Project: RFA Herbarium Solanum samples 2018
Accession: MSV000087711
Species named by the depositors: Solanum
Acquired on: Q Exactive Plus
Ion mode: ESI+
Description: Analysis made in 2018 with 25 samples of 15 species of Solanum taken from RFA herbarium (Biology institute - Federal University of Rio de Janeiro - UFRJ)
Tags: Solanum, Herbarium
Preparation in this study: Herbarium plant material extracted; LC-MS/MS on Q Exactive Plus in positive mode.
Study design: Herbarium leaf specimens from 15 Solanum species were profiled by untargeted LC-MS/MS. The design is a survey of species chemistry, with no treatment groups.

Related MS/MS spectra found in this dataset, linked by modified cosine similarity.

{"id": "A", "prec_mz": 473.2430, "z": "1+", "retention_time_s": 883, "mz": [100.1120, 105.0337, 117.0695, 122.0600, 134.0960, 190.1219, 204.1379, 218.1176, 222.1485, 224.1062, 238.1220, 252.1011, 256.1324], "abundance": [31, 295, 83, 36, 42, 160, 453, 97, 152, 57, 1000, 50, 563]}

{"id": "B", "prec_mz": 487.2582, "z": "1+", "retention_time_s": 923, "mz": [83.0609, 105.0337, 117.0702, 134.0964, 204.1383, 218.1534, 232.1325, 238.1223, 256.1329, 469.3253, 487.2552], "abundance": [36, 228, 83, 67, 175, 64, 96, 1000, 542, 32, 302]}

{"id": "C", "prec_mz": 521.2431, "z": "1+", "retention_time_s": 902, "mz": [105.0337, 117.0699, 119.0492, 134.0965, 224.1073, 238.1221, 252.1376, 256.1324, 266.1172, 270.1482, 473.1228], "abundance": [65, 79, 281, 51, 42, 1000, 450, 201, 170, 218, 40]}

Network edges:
B vs A: delta m/z 14.0152, +CH2
C vs A: delta m/z 48.0001, +C4

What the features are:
A: [M+H]+ of C29H32N2O4. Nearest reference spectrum Hypothallin, CC(C)CC(NC(=O)c1ccccc1)C(=O)OCC(Cc1ccccc1)NC(=O)c1ccccc1; the fit is partial, so an isomer is as likely. Belongs to Organic acids and derivatives / Carboxylic acids and derivatives.
B: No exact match. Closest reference: Hypothallin, CC(C)CC(NC(=O)c1ccccc1)C(=O)OCC(Cc1ccccc1)NC(=O)c1ccccc1 ([M+H]+ 473.2435), shifted by +14.0157 (+CH2). Likely C30H34N2O4, observed as [M+H]+. The formula is firmer than the structure.
C: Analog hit: Asperphenamate | O=C(NC(COC(=O)C(Cc1ccccc1)NC(=O)c1ccccc1)Cc1ccccc1)c1ccccc1 | [M+H]+ | delta +14.0157 | +CH2. Formula C33H32N2O4, [M+H]+. Treat the relationship as a lead only.
